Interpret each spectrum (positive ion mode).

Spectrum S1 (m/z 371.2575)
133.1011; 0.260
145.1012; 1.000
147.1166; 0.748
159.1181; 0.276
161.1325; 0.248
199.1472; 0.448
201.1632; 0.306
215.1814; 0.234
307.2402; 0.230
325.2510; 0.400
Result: Composition C24H35O3+; not identified further. Class: Steroids and steroid derivatives. Estimated probability 1.00. Retention time: 452 s.
Fragment ions: m/z 325.2510 C23H33O+; m/z 307.2402 C23H31+; m/z 201.1632 C15H21+; m/z 199.1472 C15H19+; m/z 161.1325 C12H17+; m/z 147.1166 C11H15+; m/z 145.1012 C11H13+; m/z 133.1011 C10H13+

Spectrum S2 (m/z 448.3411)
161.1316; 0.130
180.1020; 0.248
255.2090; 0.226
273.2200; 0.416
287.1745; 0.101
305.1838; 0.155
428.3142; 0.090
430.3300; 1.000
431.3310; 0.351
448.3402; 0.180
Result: Composition C27H46NO4+; not identified further. Class: Steroids and steroid derivatives. Estimated probability 0.99. Retention time: 351 s.
Fragment ions: m/z 448.3402 C27H46NO4+ precursor; m/z 430.3300 C27H44NO3+; m/z 273.2200 C19H29O+; m/z 255.2090 C19H27+; m/z 180.1020 C10H14NO2+; m/z 161.1316 C12H17+

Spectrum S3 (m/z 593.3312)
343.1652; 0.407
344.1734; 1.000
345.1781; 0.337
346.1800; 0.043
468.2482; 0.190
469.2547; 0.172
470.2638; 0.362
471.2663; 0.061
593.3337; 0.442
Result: Ion C33H45N4O6+, likely [M+H]+ of C33H44N4O6; structure open. Class: Tetrapyrroles and derivatives. Estimated probability 0.97. Retention time: 308 s.
Fragment ions: m/z 593.3337 C33H45N4O6+ precursor; m/z 470.2638 C26H36N3O5+; m/z 469.2547 C26H35N3O5+•; m/z 468.2482 C26H34N3O5+; m/z 343.1652 C19H23N2O4+
Chance of each structure for C33H44N4O6 [M+H]+: Urobilinogen, CCC1=C(C)C(Cc2[nH]c(Cc3[nH]c(CC4NC(=O)C(C)=C4CC)c(C)c3CCC(=O)O)c(CCC(=O)O)c2C)NC1=O, p=0.30; CCC1=C(C)C(Cc2[nH]c(Cc3[nH]c(CC4NC(=O)C(CC)=C4C)c(C)c3CCC(=O)O)c(CCC(=O)O)c2C)NC1=O, p=0.03; CCC=C(C)C(Cc1[nH]c(C=C2N=C(CC3NC(=O)C(C)=C3CC)C(C)=C2CCC(=O)O)c(CCC(=O)O)c1C)NC=O, p=0.03; other, p=0.64

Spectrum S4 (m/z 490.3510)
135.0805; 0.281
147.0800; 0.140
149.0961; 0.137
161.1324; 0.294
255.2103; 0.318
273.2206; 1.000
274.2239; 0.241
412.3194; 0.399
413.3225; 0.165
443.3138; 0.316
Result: Ion C29H48NO5+, likely [M+H]+ of C29H47NO5; structure open. Class: Steroids and steroid derivatives. Estimated probability 0.95. Retention time: 349 s.
Fragment ions: m/z 443.3138 C28H43O4+; m/z 412.3194 C27H42NO2+; m/z 273.2206 C19H29O+; m/z 255.2103 C19H27+; m/z 161.1324 C12H17+; m/z 149.0961 C10H13O+; m/z 147.0800 C10H11O+; m/z 135.0805 C9H11O+
Chance of each structure for C29H47NO5 [M+H]+: CC(=O)OC1CC(CO)CNC12OC1CC3C4CCC5CC(O)CCC5(C)C4CCC3(C)C1C2C (in silico), p=0.10; other, p=0.90

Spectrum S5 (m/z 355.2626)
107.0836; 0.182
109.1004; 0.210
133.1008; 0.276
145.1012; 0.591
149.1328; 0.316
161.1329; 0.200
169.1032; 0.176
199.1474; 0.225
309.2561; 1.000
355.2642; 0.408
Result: Composition C24H35O2+; not identified further. Class: Steroids and steroid derivatives. May be an in-source fragment. Estimated probability 1.00. Retention time: 446 s.
Fragment ions: m/z 355.2642 C24H35O2+ precursor; m/z 309.2561 C23H33+; m/z 199.1474 C15H19+; m/z 161.1329 C12H17+; m/z 149.1328 C11H17+; m/z 145.1012 C11H13+; m/z 133.1008 C10H13+; m/z 109.1004 C8H13+

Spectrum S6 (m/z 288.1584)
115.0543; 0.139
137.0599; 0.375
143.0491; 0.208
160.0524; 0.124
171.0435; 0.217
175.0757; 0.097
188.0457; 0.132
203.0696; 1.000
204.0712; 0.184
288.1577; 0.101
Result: Composition C17H22NO3+; not identified further. Estimated probability 1.00. Retention time: 369 s.
Fragment ions: m/z 288.1577 C17H22NO3+ precursor; m/z 203.0696 C12H11O3+; m/z 188.0457 C11H8O3+•; m/z 175.0757 C11H11O2+; m/z 171.0435 C11H7O2+; m/z 160.0524 C10H8O2+•; m/z 143.0491 C10H7O+; m/z 137.0599 C8H9O2+; m/z 115.0543 C9H7+

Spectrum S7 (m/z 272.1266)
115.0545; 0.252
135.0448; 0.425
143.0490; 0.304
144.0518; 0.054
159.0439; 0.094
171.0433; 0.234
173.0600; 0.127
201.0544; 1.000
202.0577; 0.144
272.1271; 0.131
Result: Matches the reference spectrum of Piperyline. Formula C16H17NO3, ion [M+H]+, structure O=C(C=CC=Cc1ccc2c(c1)OCO2)N1CCCC1. Compound class: Organoheterocyclic compounds / Benzodioxoles. Retention time: 392 s.
Fragment ions: m/z 272.1271 C16H18NO3+ precursor; m/z 201.0544 C12H9O3+; m/z 173.0600 C11H9O2+; m/z 171.0433 C11H7O2+; m/z 159.0439 C10H7O2+; m/z 143.0490 C10H7O+; m/z 135.0448 C8H7O2+; m/z 115.0545 C9H7+

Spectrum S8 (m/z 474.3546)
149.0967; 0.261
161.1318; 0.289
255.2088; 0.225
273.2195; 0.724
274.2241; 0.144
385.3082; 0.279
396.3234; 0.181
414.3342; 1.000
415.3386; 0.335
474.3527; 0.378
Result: Composition C29H48NO4+; not identified further. Estimated probability 0.99. Retention time: 390 s.
Fragment ions: m/z 474.3527 C29H48NO4+ precursor; m/z 414.3342 C27H44NO2+; m/z 385.3082 C26H41O2+; m/z 273.2195 C19H29O+; m/z 255.2088 C19H27+; m/z 161.1318 C12H17+; m/z 149.0967 C10H13O+

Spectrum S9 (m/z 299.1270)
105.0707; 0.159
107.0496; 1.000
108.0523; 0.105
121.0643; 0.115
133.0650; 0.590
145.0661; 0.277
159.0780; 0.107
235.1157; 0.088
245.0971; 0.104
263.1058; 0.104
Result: Tentative: Enterolactone (C18H18O4, [M+H]+), c1cc(O)cc(CC2COC(=O)C2Cc2cccc(O)c2)c1, or a close isomer. Compound class: Furanoid lignans. Retention time: 349 s.
Fragment ions: m/z 263.1058 C18H15O2+; m/z 245.0971 C18H13O+; m/z 133.0650 C9H9O+; m/z 121.0643 C8H9O+; m/z 107.0496 C7H7O+; m/z 105.0707 C8H9+

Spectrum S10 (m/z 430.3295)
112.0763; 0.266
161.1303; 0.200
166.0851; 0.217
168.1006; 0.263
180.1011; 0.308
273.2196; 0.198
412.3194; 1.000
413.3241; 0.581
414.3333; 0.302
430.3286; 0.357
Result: Composition C27H44NO3+; not identified further. Estimated probability 0.97. Retention time: 362 s.
Fragment ions: m/z 430.3286 C27H44NO3+ precursor; m/z 412.3194 C27H42NO2+; m/z 273.2196 C19H29O+; m/z 180.1011 C10H14NO2+; m/z 166.0851 C9H12NO2+; m/z 112.0763 C6H10NO+

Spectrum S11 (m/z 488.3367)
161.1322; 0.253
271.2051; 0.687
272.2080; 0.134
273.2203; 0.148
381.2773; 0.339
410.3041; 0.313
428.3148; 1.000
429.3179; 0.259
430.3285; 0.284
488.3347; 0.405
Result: Composition C29H46NO5+; not identified further. Class: Steroids and steroid derivatives. Estimated probability 1.00. Retention time: 380 s.
Fragment ions: m/z 488.3347 C29H46NO5+ precursor; m/z 430.3285 C27H44NO3+; m/z 428.3148 C27H42NO3+; m/z 410.3041 C27H40NO2+; m/z 381.2773 C26H37O2+; m/z 273.2203 C19H29O+; m/z 271.2051 C19H27O+; m/z 161.1322 C12H17+

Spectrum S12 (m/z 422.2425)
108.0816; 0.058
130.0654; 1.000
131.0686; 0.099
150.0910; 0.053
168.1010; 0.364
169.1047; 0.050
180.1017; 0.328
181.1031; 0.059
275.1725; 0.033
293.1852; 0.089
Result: Ion C25H32N3O3+, likely [M+H]+ of C25H31N3O3; structure open. Estimated probability 0.90. Retention time: 409 s.
Fragment ions: m/z 293.1852 C16H25N2O3+; m/z 180.1017 C10H14NO2+; m/z 168.1010 C9H14NO2+; m/z 150.0910 C9H12NO+; m/z 130.0654 C9H8N+; m/z 108.0816 C7H10N+

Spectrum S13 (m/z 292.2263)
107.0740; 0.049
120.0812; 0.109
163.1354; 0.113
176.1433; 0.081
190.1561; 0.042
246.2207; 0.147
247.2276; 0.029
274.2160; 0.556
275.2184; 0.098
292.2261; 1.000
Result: Ion C18H30NO2+, likely [M+H]+ of C18H29NO2; structure open. Estimated probability 0.97. Retention time: 319 s.
Fragment ions: m/z 292.2261 C18H30NO2+ precursor; m/z 274.2160 C18H28NO+; m/z 246.2207 C17H28N+; m/z 176.1433 C12H18N+; m/z 163.1354 C11H17N+•; m/z 120.0812 C8H10N+

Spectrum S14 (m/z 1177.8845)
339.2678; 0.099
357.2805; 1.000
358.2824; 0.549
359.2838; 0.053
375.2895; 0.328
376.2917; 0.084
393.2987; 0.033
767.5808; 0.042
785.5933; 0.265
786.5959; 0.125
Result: Not annotated. Retention time: 474 s.

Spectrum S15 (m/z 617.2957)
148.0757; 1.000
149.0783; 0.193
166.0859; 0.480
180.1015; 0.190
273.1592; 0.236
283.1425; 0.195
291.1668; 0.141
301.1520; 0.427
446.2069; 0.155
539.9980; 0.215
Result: Ion C34H41N4O7+, likely [M+H]+ of C34H40N4O7; structure open. Class: Tetrapyrroles and derivatives. Estimated probability 0.92. Retention time: 407 s.
Fragment ions: m/z 446.2069 C26H28N3O4+; m/z 291.1668 C11H23N4O5+; m/z 283.1425 C17H19N2O2+; m/z 273.1592 C16H21N2O2+; m/z 180.1015 C10H14NO2+; m/z 166.0859 C9H12NO2+; m/z 148.0757 C9H10NO+
Chance of each structure for C34H40N4O7 [M+H]+: CCC1=C(C)C(Cc2[nH]c(C3c4[nH]c(Cc5[nH]c(C=O)c(C)c5CC)c(C)c4C(=O)C3C(=O)O)c(CCC(=O)O)c2C)NC1=O (in silico), p=0.17; other, p=0.83

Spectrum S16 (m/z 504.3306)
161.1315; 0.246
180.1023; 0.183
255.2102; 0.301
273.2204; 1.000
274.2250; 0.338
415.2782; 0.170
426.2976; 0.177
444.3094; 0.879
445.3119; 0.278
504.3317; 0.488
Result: Ion C29H46NO6+, likely [M+H]+ of C29H45NO6; structure open. Class: Steroids and steroid derivatives. Estimated probability 0.93. Retention time: 373 s.
Fragment ions: m/z 504.3317 C29H46NO6+ precursor; m/z 444.3094 C27H42NO4+; m/z 273.2204 C19H29O+; m/z 255.2102 C19H27+; m/z 180.1023 C10H14NO2+; m/z 161.1315 C12H17+
Chance of each structure for C29H45NO6 [M+H]+: CC(=O)OC1CC(C(=O)O)CNC12OC1CC3C4CCC5CC(O)CCC5(C)C4CCC3(C)C1C2C (in silico), p=0.11; other, p=0.89

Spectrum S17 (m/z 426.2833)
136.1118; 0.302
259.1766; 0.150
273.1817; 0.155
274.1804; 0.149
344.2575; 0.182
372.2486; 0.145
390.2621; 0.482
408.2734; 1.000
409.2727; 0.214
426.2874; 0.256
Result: Ion C23H40NO6+, likely [M+H]+ of C23H39NO6; structure open. Estimated probability 0.84. Retention time: 388 s.
Fragment ions: m/z 426.2874 C23H40NO6+ precursor; m/z 408.2734 C23H38NO5+; m/z 390.2621 C23H36NO4+; m/z 344.2575 C22H34NO2+; m/z 136.1118 C9H14N+
Chance of each structure for C23H39NO6 [M+H]+: Prostaglandin E2 serinol amide, CCCCCC(O)C=CC1C(O)CC(=O)C1CC=CCCCC(=O)NC(CO)CO, p=0.18; other, p=0.82

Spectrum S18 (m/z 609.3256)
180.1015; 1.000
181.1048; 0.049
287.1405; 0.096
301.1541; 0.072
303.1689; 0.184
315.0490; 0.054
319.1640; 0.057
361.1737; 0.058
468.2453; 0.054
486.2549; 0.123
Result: Ion C33H45N4O7+, likely [M+H]+ of C33H44N4O7; structure open. Class: Tetrapyrroles and derivatives. Estimated probability 0.91. Retention time: 364 s.
Fragment ions: m/z 319.1640 C17H23N2O4+; m/z 303.1689 C17H23N2O3+; m/z 301.1541 C17H21N2O3+; m/z 287.1405 C16H19N2O3+; m/z 180.1015 C10H14NO2+
Chance of each structure for C33H44N4O7 [M+H]+: CCC1=C(C)C(Cc2[nH]c(Cc3[nH]c(CC4NC(=O)C(C)=C4CCO)c(C)c3CCC(=O)O)c(CCC(=O)O)c2C)NC1=O, p=0.15; other, p=0.85

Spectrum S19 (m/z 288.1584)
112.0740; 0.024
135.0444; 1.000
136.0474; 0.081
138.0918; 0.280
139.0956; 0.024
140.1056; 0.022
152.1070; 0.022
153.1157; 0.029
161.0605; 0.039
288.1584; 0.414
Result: [M+H]+, C17H21NO3, O=C(C=CCCc1ccc2c(c1)OCO2)N1CCCCC1, Piperanine [level 2]. (Organoheterocyclic compounds > Benzodioxoles). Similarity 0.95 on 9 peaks. Retention time: 426 s.
Fragment ions: m/z 288.1584 C17H22NO3+ precursor; m/z 161.0605 C10H9O2+; m/z 152.1070 C9H14NO+; m/z 138.0918 C8H12NO+; m/z 135.0444 C8H7O2+ methylenedioxybenzyl or methoxybenzoyl

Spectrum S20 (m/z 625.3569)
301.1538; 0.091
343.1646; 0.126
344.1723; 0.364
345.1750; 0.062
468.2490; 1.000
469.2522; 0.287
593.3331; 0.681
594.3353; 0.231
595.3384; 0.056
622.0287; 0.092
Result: Ion C34H49N4O7+, likely [M+H]+ of C34H48N4O7; structure open. Estimated probability 0.94. Retention time: 308 s.
Fragment ions: m/z 593.3331 C33H45N4O6+; m/z 468.2490 C26H34N3O5+; m/z 343.1646 C19H23N2O4+; m/z 301.1538 C17H21N2O3+

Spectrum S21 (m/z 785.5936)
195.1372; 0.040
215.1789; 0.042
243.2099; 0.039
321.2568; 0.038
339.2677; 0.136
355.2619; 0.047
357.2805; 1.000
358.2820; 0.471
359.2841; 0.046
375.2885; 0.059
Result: Composition C48H81O8+; not identified further. Class: Steroids and steroid derivatives. Estimated probability 1.00. Retention time: 474 s.
Fragment ions: m/z 375.2885 C24H39O3+; m/z 357.2805 C24H37O2+; m/z 355.2619 C24H35O2+; m/z 339.2677 C24H35O+; m/z 215.1789 C16H23+

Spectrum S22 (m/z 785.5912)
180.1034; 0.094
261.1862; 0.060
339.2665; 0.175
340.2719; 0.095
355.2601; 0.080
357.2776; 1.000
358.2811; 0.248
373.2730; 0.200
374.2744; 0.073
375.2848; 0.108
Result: Composition C48H81O8+; not identified further. Class: Steroids and steroid derivatives. Estimated probability 1.00. Retention time: 443 s.
Fragment ions: m/z 373.2730 C24H37O3+; m/z 357.2776 C24H37O2+; m/z 339.2665 C24H35O+; m/z 261.1862 C17H25O2+
Chance of each structure for C24H40O4 [2M+H]+: Deoxycholic acid, CC(CCC(=O)O)C1CCC2C3CCC4CC(O)CCC4(C)C3CC(O)C12C, p=0.30; ChenoDeoxyCholic acid, CC(CCC(=O)O)C1CCC2C3C(O)CC4CC(O)CCC4(C)C3CCC12C, p=0.13; Hyodeoxycholic acid, CC(CCC(=O)O)C1CCC2C3CC(O)C4CC(O)CCC4(C)C3CCC12C, p=0.05; CC(CCC(=O)O)C1CCC2C3CCC4CC(O)CCC4(C)C3C(O)CC12C, p=0.04; 1beta,3alpha-Dihydroxy-5beta-cholan-24-oic Acid, CC(CCC(=O)O)C1CCC2C3CCC4CC(O)CC(O)C4(C)C3CCC12C, p=0.03; other, p=0.45

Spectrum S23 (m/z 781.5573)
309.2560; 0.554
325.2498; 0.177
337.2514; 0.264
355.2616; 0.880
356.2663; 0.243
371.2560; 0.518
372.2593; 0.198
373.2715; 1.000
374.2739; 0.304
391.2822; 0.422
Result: Composition C48H77O8+; not identified further. Class: Steroids and steroid derivatives. Estimated probability 0.95. Retention time: 452 s.
Fragment ions: m/z 391.2822 C24H39O4+; m/z 373.2715 C24H37O3+; m/z 371.2560 C24H35O3+; m/z 355.2616 C24H35O2+; m/z 337.2514 C24H33O+; m/z 309.2560 C23H33+

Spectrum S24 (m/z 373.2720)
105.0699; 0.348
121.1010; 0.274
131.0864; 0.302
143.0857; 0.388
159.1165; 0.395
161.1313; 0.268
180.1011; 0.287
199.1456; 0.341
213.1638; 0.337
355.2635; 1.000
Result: Composition C24H37O3+; not identified further. Class: Steroids and steroid derivatives. Estimated probability 1.00. Retention time: 360 s.
Fragment ions: m/z 355.2635 C24H35O2+; m/z 213.1638 C16H21+; m/z 161.1313 C12H17+; m/z 159.1165 C12H15+; m/z 143.0857 C11H11+; m/z 131.0864 C10H11+; m/z 121.1010 C9H13+; m/z 105.0699 C8H9+

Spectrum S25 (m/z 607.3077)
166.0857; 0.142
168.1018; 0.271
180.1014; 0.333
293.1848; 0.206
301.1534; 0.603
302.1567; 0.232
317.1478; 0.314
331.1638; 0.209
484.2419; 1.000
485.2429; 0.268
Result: Ion C33H43N4O7+, likely [M+H]+ of C33H42N4O7; structure open. Class: Tetrapyrroles and derivatives. Estimated probability 0.96. Retention time: 381 s.
Fragment ions: m/z 484.2419 C26H34N3O6+; m/z 331.1638 C18H23N2O4+; m/z 317.1478 C17H21N2O4+; m/z 301.1534 C17H21N2O3+; m/z 293.1848 C16H25N2O3+; m/z 180.1014 C10H14NO2+; m/z 168.1018 C9H14NO2+; m/z 166.0857 C9H12NO2+
Chance of each structure for C33H42N4O7 [M+H]+: C=CC1=C(C)C(Cc2[nH]c(Cc3[nH]c(C=C4NC(=O)C(C)C4CC)c(C)c3CC(O)C(=O)O)c(CCC(=O)O)c2C)NC1=O, p=0.05; C=CC1=C(C)C(Cc2[nH]c(Cc3[nH]c(C=C4NC(=O)C(C)C4CCO)c(C)c3CCC(=O)O)c(CCC(=O)O)c2C)NC1=O, p=0.04; C=CC1=C(C)C(Cc2[nH]c(Cc3[nH]c(CC4NC(=O)C(C)=C4C(C)O)c(C)c3CCC(=O)O)c(CCC(=O)O)c2C)NC1=O (in silico), p=0.03; other, p=0.88

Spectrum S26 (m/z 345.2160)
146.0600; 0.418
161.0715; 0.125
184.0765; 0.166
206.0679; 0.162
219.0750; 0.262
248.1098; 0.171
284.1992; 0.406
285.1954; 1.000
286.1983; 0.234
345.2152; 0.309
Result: Ion C20H29N2O3+, likely [M+H]+ of C20H28N2O3; structure open. Estimated probability 0.83. Retention time: 422 s.
Fragment ions: m/z 345.2152 C20H29N2O3+ precursor; m/z 285.1954 C18H25N2O+; m/z 284.1992 C19H26NO+; m/z 219.0750 C11H11N2O3+; m/z 206.0679 C10H10N2O3+•; m/z 184.0765 C12H10NO+; m/z 161.0715 C9H9N2O+; m/z 146.0600 C9H8NO+

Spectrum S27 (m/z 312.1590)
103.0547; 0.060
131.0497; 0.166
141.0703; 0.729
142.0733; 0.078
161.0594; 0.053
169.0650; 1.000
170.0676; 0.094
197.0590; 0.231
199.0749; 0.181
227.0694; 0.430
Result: Composition C19H22NO3+; not identified further. Class: Benzodioxoles. Estimated probability 1.00. Retention time: 477 s.
Fragment ions: m/z 227.0694 C14H11O3+; m/z 199.0749 C13H11O2+; m/z 197.0590 C13H9O2+; m/z 169.0650 C12H9O+; m/z 161.0594 C10H9O2+; m/z 141.0703 C11H9+; m/z 131.0497 C9H7O+; m/z 103.0547 C8H7+

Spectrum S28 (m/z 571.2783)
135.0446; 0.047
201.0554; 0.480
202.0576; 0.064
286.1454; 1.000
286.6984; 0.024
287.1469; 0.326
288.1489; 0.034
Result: Composition C34H39N2O6+; not identified further. Class: Benzodioxoles. Estimated probability 1.00. Retention time: 434 s.
Fragment ions: m/z 201.0554 C12H9O3+; m/z 135.0446 C8H7O2+

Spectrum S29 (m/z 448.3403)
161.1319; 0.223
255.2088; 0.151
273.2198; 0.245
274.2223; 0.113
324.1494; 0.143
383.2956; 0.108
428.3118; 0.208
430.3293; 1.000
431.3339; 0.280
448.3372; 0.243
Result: Composition C27H46NO4+; not identified further. Class: Steroids and steroid derivatives. Estimated probability 1.00. Retention time: 310 s.
Fragment ions: m/z 448.3372 C27H46NO4+ precursor; m/z 430.3293 C27H44NO3+; m/z 383.2956 C26H39O2+; m/z 273.2198 C19H29O+; m/z 255.2088 C19H27+; m/z 161.1319 C12H17+

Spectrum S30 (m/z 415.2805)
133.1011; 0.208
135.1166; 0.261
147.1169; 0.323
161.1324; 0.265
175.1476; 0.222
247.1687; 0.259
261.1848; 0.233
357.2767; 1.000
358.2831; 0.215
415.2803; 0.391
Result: Composition C24H40NaO4+; not identified further. Class: Steroids and steroid derivatives. Estimated probability 1.00. Retention time: 439 s.
Fragment ions: m/z 415.2803 C24H40NaO4+ precursor; m/z 261.1848 C17H25O2+; m/z 247.1687 C16H23O2+; m/z 175.1476 C13H19+; m/z 161.1324 C12H17+; m/z 147.1169 C11H15+; m/z 135.1166 C10H15+; m/z 133.1011 C10H13+

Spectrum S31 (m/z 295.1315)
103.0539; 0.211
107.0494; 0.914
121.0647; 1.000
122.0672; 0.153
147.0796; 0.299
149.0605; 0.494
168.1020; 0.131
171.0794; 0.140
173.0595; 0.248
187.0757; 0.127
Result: Composition C19H19O3+; not identified further. Estimated probability 1.00. Retention time: 398 s.
Fragment ions: m/z 187.0757 C12H11O2+; m/z 173.0595 C11H9O2+; m/z 171.0794 C12H11O+; m/z 149.0605 C9H9O2+; m/z 147.0796 C10H11O+; m/z 121.0647 C8H9O+; m/z 107.0494 C7H7O+; m/z 103.0539 C8H7+

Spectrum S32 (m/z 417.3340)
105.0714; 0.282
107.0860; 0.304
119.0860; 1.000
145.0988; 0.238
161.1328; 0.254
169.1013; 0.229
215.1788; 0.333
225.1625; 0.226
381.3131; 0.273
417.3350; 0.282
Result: Composition C27H45O3+; not identified further. Estimated probability 1.00. Retention time: 466 s.
Fragment ions: m/z 417.3350 C27H45O3+ precursor; m/z 381.3131 C27H41O+; m/z 225.1625 C17H21+; m/z 215.1788 C16H23+; m/z 169.1013 C13H13+; m/z 161.1328 C12H17+; m/z 119.0860 C9H11+; m/z 107.0860 C8H11+
Chance of each structure: Calcitriol, C=C1C(=CC=C2CCCC3(C)C2CCC3C(C)CCCC(C)(C)O)CC(O)CC1O as [M+H]+, p=0.17; CC(CO)CCCC(C)C1CCC2C3C(O)C=C4CC(O)CCC4(C)C3CC(O)C12C as [M+H-H2O]+, p=0.06; Secalciferol, C=C1CCC(O)CC1=CC=C1CCCC2(C)C1CCC2C(C)CCC(O)C(C)(C)O as [M+H]+, p=0.05; astropectenol B, CC(C)CCCC(C)C1CC2(O)OOC3CC4CC(O)CCC4(C)C4CCC1(C)C2C34 as [M+H-H2O]+, p=0.03; 3alpha,12alpha,25-Trihydroxy-5beta-cholestan-7-one, CC(CCCC(C)(C)O)C1CCC2C3C(=O)CC4CC(O)CCC4(C)C3CC(O)C12C as [M+H-H2O]+, p=0.03; other, p=0.66

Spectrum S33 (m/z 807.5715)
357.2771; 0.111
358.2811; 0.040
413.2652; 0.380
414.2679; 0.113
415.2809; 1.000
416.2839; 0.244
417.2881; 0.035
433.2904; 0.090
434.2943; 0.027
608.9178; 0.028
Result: Composition C48H80NaO8+; not identified further. Class: Steroids and steroid derivatives. Estimated probability 1.00. Retention time: 476 s.
Fragment ions: m/z 415.2809 C24H40NaO4+; m/z 413.2652 C24H38NaO4+

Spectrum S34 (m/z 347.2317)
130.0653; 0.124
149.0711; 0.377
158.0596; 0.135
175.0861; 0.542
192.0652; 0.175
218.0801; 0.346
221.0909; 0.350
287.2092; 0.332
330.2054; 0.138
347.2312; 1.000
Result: Ion C20H31N2O3+, likely [M+H]+ of C20H30N2O3; structure open. Estimated probability 0.89. Retention time: 412 s.
Fragment ions: m/z 347.2312 C20H31N2O3+ precursor; m/z 330.2054 C20H28NO3+; m/z 221.0909 C11H13N2O3+; m/z 218.0801 C12H12NO3+; m/z 192.0652 C10H10NO3+; m/z 175.0861 C10H11N2O+; m/z 158.0596 C10H8NO+; m/z 149.0711 C8H9N2O+; m/z 130.0653 C9H8N+

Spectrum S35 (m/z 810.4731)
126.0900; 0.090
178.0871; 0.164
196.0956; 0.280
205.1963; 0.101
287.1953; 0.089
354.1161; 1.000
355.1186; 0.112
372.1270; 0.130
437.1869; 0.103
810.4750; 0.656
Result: No confident match or formula. Retention time: 465 s.

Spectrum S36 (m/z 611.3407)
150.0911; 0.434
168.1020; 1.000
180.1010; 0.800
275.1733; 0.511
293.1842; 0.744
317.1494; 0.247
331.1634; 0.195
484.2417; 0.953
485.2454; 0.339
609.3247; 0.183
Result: Ion C33H47N4O7+, likely [M+H]+ of C33H46N4O7; structure open. Estimated probability 0.92. Retention time: 380 s.
Fragment ions: m/z 484.2417 C26H34N3O6+; m/z 331.1634 C18H23N2O4+; m/z 317.1494 C17H21N2O4+; m/z 293.1842 C16H25N2O3+; m/z 180.1010 C10H14NO2+; m/z 168.1020 C9H14NO2+; m/z 150.0911 C9H12NO+

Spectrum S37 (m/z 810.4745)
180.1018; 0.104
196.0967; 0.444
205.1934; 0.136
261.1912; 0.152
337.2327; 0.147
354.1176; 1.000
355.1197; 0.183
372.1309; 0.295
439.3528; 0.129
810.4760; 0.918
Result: Unknown. Retention time: 464 s.

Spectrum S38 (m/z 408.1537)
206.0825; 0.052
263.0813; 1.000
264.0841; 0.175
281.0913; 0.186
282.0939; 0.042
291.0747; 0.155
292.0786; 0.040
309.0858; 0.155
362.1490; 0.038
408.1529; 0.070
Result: Ion C22H22N3O5+, likely [M+H]+ of C22H21N3O5; structure open. Estimated probability 0.92. Retention time: 399 s.
Fragment ions: m/z 408.1529 C22H22N3O5+ precursor; m/z 309.0858 C17H13N2O4+; m/z 291.0747 C17H11N2O3+; m/z 281.0913 C16H13N2O3+; m/z 263.0813 C16H11N2O2+
Chance of each structure for C22H21N3O5 [M+H]+: CC(C)C(NC(=O)c1cc2c([nH]c3ccccc32)c(-c2ccc(CO)o2)n1)C(=O)O (in silico), p=0.23; other, p=0.77

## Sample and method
Organism or sample type: Homo sapiens
Instrument: maXis
Method: aqueous extract, maXis
Material: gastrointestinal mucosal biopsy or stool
Study: Human dataset
